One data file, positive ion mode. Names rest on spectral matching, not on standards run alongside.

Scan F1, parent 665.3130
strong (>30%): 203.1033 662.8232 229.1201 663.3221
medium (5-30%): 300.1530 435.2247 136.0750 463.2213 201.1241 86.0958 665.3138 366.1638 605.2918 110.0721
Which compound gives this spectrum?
Ion C30H45N6O11+, likely [M+H]+ of C30H44N6O11; structure open. Retention 2.3 min.
Peak formulas, by exact mass: 665.3138 precursor; 605.2918 C28H41N6O9+ loss of C2H4O2; 463.2213 C27H31N2O5+; 366.1638 C17H24N3O6+; 201.1241 C9H17N2O3+; 136.0750 C8H10NO+; 86.0958 C5H12N+

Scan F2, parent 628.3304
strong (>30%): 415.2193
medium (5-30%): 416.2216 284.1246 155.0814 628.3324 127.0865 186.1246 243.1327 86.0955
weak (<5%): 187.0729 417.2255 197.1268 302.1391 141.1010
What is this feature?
Ion C27H46N7O10+, likely [M+H]+ of C27H45N7O10; structure open. Retention 2.4 min.
Peak formulas, by exact mass: 628.3324 precursor; 187.0729 C8H7N6+; 155.0814 C7H11N2O2+; 127.0865 C6H11N2O+; 86.0955 C5H12N+
Possible structures for C27H45N7O10 [M+H]+ (probability): CCC(C)C(NC(=O)C(CCC(=O)O)NC(=O)CNC(=O)C1CCCN1C(=O)C(NC(=O)C(N)CC(N)=O)C(C)C)C(=O)O (in silico) (0.08); CC(C)CC(NC(=O)C(CCC(=O)O)NC(=O)CNC(=O)C1CCCN1C(=O)C(NC(=O)C(N)CC(N)=O)C(C)C)C(=O)O (in silico) (0.03); something else (0.89)

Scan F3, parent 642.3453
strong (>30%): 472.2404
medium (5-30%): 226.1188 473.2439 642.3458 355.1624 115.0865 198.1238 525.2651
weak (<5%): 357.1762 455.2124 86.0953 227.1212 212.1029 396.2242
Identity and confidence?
Ion C28H48N7O10+, likely [M+H]+ of C28H47N7O10; structure open. Retention 2.4 min.
Peak formulas, by exact mass: 642.3458 precursor; 455.2124 C20H31N4O8+; 355.1624 C15H23N4O6+; 226.1188 C10H16N3O3+; 198.1238 C9H16N3O2+; 115.0865 C5H11N2O+

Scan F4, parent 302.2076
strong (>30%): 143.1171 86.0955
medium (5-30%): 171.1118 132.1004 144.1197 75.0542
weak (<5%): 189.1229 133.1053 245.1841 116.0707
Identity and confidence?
Ion C14H28N3O4+, likely [M+H]+ of C14H27N3O4; structure open. Retention 2.4 min.
Peak formulas, by exact mass: 171.1118 C8H15N2O2+; 143.1171 C7H15N2O+; 132.1004 C6H14NO2+; 86.0955 C5H12N+; 75.0542 C2H7N2O+
Possible structures for C14H27N3O4 [M+H]+ (probability): Gly-Ile-Ile, CCC(C)C(NC(=O)C(NC(=O)CN)C(C)CC)C(=O)O (0.17); Gly-Leu-Ile, CCC(C)C(NC(=O)C(CC(C)C)NC(=O)CN)C(=O)O (0.05); Gly-Ile-Leu, CCC(C)C(NC(=O)CN)C(=O)NC(CC(C)C)C(=O)O (0.04); something else (0.74)

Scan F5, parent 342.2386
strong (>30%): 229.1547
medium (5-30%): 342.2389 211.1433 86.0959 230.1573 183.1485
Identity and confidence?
C17H31N3O4, seen as [M+H]+. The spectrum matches diprotin A, CCC(C)C(N)C(=O)N1CCCC1C(=O)NC(C(=O)O)C(C)CC (MSI level 2). Stereochemistry is not determined. Class: Organic acids and derivatives / Carboxylic acids and derivatives. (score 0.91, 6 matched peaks). Retention 2.5 min.
Peak formulas, by exact mass: 342.2389 precursor; 229.1547 C11H21N2O3+; 211.1433 C11H19N2O2+; 183.1485 C10H19N2O+; 86.0959 C5H12N+

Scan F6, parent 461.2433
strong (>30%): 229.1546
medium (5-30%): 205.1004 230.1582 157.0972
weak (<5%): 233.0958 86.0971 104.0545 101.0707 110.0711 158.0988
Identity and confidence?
Composition C20H37N4O6S+; not identified further. Retention 2.5 min.
Peak formulas, by exact mass: 229.1546 C11H21N2O3+; 157.0972 C7H13N2O2+

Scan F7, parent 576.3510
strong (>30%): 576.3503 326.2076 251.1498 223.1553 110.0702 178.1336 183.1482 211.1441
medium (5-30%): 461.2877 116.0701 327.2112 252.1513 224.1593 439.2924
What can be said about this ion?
Ion C28H46N7O6+, likely [M+H]+ of C28H45N7O6; structure open. Likely class: Polypeptides. Retention 2.5 min.
Peak formulas, by exact mass: 576.3503 precursor; 223.1553 C11H19N4O+; 211.1441 C11H19N2O2+; 183.1482 C10H19N2O+; 178.1336 C10H16N3+; 116.0701 C5H10NO2+; 110.0702 C5H8N3+
Possible structures for C28H45N7O6 [M+H]+ (probability): CC(C)CC(NC(=O)C1CCCN1C(=O)C(CC(C)C)NC(=O)C(N)Cc1cnc[nH]1)C(=O)N1CCCC1C(=O)O (0.13); CCC(C)C(NC(=O)C1CCCN1C(=O)C(NC(=O)C(N)Cc1cnc[nH]1)C(C)CC)C(=O)N1CCCC1C(=O)O (in silico) (0.04); CCC(C)C(NC(=O)C(N)Cc1cnc[nH]1)C(=O)N1CCCC1C(=O)NC(CC(C)C)C(=O)N1CCCC1C(=O)O (in silico) (0.03); something else (0.80)

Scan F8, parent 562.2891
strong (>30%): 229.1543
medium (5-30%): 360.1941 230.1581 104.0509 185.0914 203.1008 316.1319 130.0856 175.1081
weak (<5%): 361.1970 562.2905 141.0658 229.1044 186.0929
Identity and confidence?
Ion C24H44N5O8S+, likely [M+H]+ of C24H43N5O8S; structure open. Retention 2.5 min.
Peak formulas, by exact mass: 360.1941 C16H30N3O4S+; 316.1319 C13H22N3O4S+; 229.1543 C11H21N2O3+; 185.0914 C8H13N2O3+; 175.1081 C7H15N2O3+; 130.0856 C6H12NO2+

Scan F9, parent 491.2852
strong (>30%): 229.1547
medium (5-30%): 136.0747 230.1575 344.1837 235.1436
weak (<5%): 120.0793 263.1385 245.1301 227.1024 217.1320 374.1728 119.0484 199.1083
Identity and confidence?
Ion C25H39N4O6+, likely [M+H]+ of C25H38N4O6; structure open. Likely class: Carboxylic acids and derivatives. Retention 2.5 min.
Peak formulas, by exact mass: 344.1837 C20H26NO4+; 263.1385 C14H19N2O3+; 235.1436 C13H19N2O2+; 229.1547 C11H21N2O3+; 136.0747 C8H10NO+; 120.0793 C8H10N+
Possible structures for C25H38N4O6 [M+H]+ (probability): tyrosyl-l-valyl-l-prolyl-l-leucine, CC(C)CC(NC(=O)C1CCCN1C(=O)C(NC(=O)C(N)Cc1ccc(O)cc1)C(C)C)C(=O)O (0.46); CCC(C)C(NC(=O)C1CCCN1C(=O)C(NC(=O)C(N)Cc1ccc(O)cc1)C(C)C)C(=O)O (in silico) (0.09); something else (0.45)

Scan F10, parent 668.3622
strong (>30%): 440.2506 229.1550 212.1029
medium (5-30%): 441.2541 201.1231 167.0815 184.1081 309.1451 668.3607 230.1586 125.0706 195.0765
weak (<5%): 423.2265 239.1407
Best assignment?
Ion C30H50N7O10+, likely [M+H]+ of C30H49N7O10; structure open. Likely class: Peptidomimetics. Retention 2.5 min.
Peak formulas, by exact mass: 668.3607 precursor; 229.1550 C11H21N2O3+; 212.1029 C9H14N3O3+; 201.1231 C9H17N2O3+; 195.0765 C9H11N2O3+; 184.1081 C8H14N3O2+; 167.0815 C8H11N2O2+; 125.0706 C6H9N2O+

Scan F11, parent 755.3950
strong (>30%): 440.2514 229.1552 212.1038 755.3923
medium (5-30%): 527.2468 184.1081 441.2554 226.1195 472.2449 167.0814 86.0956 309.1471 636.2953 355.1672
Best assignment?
Ion C33H55N8O12+, likely [M+H]+ of C33H54N8O12; structure open. Retention 2.6 min.
Peak formulas, by exact mass: 755.3923 precursor; 229.1552 C11H21N2O3+; 184.1081 C8H14N3O2+; 167.0814 C8H11N2O2+; 86.0956 C5H12N+

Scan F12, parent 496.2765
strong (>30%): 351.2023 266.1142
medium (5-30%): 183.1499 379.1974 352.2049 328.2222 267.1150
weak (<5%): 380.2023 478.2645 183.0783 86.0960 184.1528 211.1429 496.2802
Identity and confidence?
Ion C23H38N5O7+, likely [M+H]+ of C23H37N5O7; structure open. Likely class: Polypeptides. Retention 2.6 min.
Peak formulas, by exact mass: 496.2802 precursor; 478.2645 C23H36N5O6+ loss of H2O; 379.1974 C18H27N4O5+; 351.2023 C17H27N4O4+; 328.2222 C16H30N3O4+; 183.1499 C10H19N2O+
Possible structures for C23H37N5O7 [M+H]+ (probability): CCC(C)C(NC(=O)C1CCCN1C(=O)CNC(=O)C1CCC(=O)N1)C(=O)NC(C(=O)O)C(C)C (in silico) (0.15); CC(C)CC(NC(=O)C1CCCN1C(=O)CNC(=O)C1CCC(=O)N1)C(=O)NC(C(=O)O)C(C)C (in silico) (0.04); something else (0.81)

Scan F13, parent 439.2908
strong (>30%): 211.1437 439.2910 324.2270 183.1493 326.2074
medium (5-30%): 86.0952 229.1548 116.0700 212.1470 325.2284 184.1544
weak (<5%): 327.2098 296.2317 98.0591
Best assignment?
Ion C22H39N4O5+, likely [M+H]+ of C22H38N4O5; structure open. Likely class: Polypeptides. Retention 2.6 min.
Peak formulas, by exact mass: 439.2910 precursor; 326.2074 C16H28N3O4+; 324.2270 C17H30N3O3+; 296.2317 C16H30N3O2+; 229.1548 C11H21N2O3+; 211.1437 C11H19N2O2+; 183.1493 C10H19N2O+; 116.0700 C5H10NO2+; 86.0952 C5H12N+
Possible structures for C22H38N4O5 [M+H]+ (probability): CC(C)CC(N)C(=O)N1CCCC1C(=O)NC(CC(C)C)C(=O)N1CCCC1C(=O)O (in silico) (0.07); CCC(C)C(N)C(=O)N1CCCC1C(=O)NC(CC(C)C)C(=O)N1CCCC1C(=O)O (in silico) (0.04); CCC(C)C(NC(=O)C1CCCN1C(=O)C(N)CC(C)C)C(=O)N1CCCC1C(=O)O (in silico) (0.03); something else (0.86)

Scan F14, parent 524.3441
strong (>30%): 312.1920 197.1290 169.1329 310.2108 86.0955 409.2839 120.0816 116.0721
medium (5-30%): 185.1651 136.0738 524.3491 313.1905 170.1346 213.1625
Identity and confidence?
Ion C26H46N5O6+, likely [M+H]+ of C26H45N5O6; structure open. Likely class: Polypeptides. Retention 2.6 min.
Peak formulas, by exact mass: 312.1920 C15H26N3O4+; 310.2108 C16H28N3O3+; 213.1625 C16H21+; 197.1290 C10H17N2O2+; 185.1651 C10H21N2O+; 169.1329 C9H17N2O+; 120.0816 C8H10N+; 86.0955 C5H12N+
Possible structures for C26H45N5O6 [M+H]+ (probability): CC(C)CC(NC(=O)C(N)C(C)C)C(=O)N1CCCC1C(=O)NC(C(=O)N1CCCC1C(=O)O)C(C)C (0.45); CCC(C)C(NC(=O)C(N)C(C)C)C(=O)N1CCCC1C(=O)NC(C(=O)N1CCCC1C(=O)O)C(C)C (in silico) (0.05); something else (0.50)

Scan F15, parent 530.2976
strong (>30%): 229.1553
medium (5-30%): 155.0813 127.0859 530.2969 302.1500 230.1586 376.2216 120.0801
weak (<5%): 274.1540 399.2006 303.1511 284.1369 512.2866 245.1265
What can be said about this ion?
Ion C27H40N5O6+, likely [M+H]+ of C27H39N5O6; structure open. Likely class: Polypeptides. Retention 2.7 min.
Peak formulas, by exact mass: 530.2969 precursor; 399.2006 C21H27N4O4+; 376.2216 C20H30N3O4+; 302.1500 C16H20N3O3+; 274.1540 C15H20N3O2+; 229.1553 C11H21N2O3+; 155.0813 C7H11N2O2+; 127.0859 C6H11N2O+; 120.0801 C8H10N+
Possible structures for C27H39N5O6 [M+H]+ (probability): CCC(C)C(NC(=O)C1CCCN1C(=O)C(Cc1ccccc1)NC(=O)C1CCCN1C(=O)CN)C(=O)O (0.49); CC(C)CC(NC(=O)C1CCCN1C(=O)C(Cc1ccccc1)NC(=O)C1CCCN1C(=O)CN)C(=O)O (0.21); something else (0.30)

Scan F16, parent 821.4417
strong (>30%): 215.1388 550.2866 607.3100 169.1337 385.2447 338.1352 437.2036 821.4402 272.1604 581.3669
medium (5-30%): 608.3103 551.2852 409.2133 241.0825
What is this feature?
Ion C38H61N8O12+, likely [M+H]+ of C38H60N8O12; structure open. Retention 2.7 min.
Peak formulas, by exact mass: 821.4402 precursor; 608.3103 C25H46N5O12+; 215.1388 C10H19N2O3+; 169.1337 C9H17N2O+
Possible structures for C38H60N8O12 [M+H]+ (probability): CC(C)CC(NC(=O)C(NC(=O)C1CCCN1C(=O)C(CCC(=O)O)NC(=O)C1CCC(=O)N1)C(C)C)C(=O)NCC(=O)N1CCCC1C(=O)NC(C(=O)O)C(C)C (in silico) (0.20); something else (0.80)

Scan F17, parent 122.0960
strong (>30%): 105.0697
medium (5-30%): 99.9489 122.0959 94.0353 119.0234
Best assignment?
Composition C8H12N+; not identified further. Retention 3.8 min.
Peak formulas, by exact mass: 122.0959 precursor; 105.0697 C8H9+ loss of NH3

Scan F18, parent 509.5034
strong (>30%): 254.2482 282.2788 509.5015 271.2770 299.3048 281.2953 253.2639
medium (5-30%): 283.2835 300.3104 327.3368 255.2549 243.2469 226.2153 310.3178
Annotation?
Ion C32H65N2O2+, likely [M+H]+ of C32H64N2O2; structure open. Likely class: Fatty Acyls. Retention 9.3 min.
Peak formulas, by exact mass: 509.5015 precursor; 327.3368 C20H43N2O+; 299.3048 C18H39N2O+; 282.2788 C18H36NO+; 281.2953 C18H37N2+; 254.2482 C16H32NO+; 253.2639 C16H33N2+; 226.2153 C14H28NO+
Possible structures for C32H64N2O2 [M+H]+ (probability): N-[2-(tetradecanoylamino)ethyl]hexadecanamide, CCCCCCCCCCCCCCCC(=O)NCCNC(=O)CCCCCCCCCCCCC (0.50); something else (0.50)

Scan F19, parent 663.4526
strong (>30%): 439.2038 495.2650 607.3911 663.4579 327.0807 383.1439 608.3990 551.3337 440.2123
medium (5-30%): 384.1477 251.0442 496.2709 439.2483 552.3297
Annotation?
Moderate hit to Tris(2,4-di-tert-butylphenyl)phosphate, CC(C)(C)c1ccc(OP(=O)(Oc2ccc(C(C)(C)C)cc2C(C)(C)C)Oc2ccc(C(C)(C)C)cc2C(C)(C)C)c(C(C)(C)C)c1; C42H63O4P as [M+H]+. The formula is firmer than the structure. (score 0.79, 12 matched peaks). Retention 9.6 min.
Peak formulas, by exact mass: 663.4579 precursor; 608.3990 C38H57O4P+•; 607.3911 C38H56O4P+ loss of C4H8; 495.2650 C30H40O4P+; 440.2123 C26H33O4P+•; 439.2038 C26H32O4P+

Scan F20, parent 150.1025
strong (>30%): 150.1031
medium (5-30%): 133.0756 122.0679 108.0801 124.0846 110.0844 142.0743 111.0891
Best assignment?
Ion C8H12N3+, likely [M+H]+ of C8H11N3; structure open. Retention 10.0 min.
Peak formulas, by exact mass: 150.1031 precursor; 133.0756 C8H9N2+ loss of NH3; 108.0801 C7H10N+ loss of CH2N2
Possible structures for C8H11N3 [M+H]+ (probability): Cyprodinil-TP CGA 249287, Cc1cc(C2CC2)nc(N)n1 (0.11); 4,6a-dihydro-2H-cyclopenta[b]pyrrole-1-carboximidamide, N=C(N)N1CC=C2CC=CC21 (0.06); cyclooct-6-ene-1,3,5-triimine, N=C1C=CCC(=N)CC(=N)C1 (0.05); something else (0.78)

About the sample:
Organism listed for the study: Homo sapiens
Acquired on: maXis
Sample metadata: setting: aerobic; extract: SPE, 100% methanol elution; material: culture supernatant; medium: brain heart infusion broth; strain: Staphylococcus epidermidis SK135; method: C18 reverse phase, positive ESI, maXis Impact HD
Study: HMP cultures full set
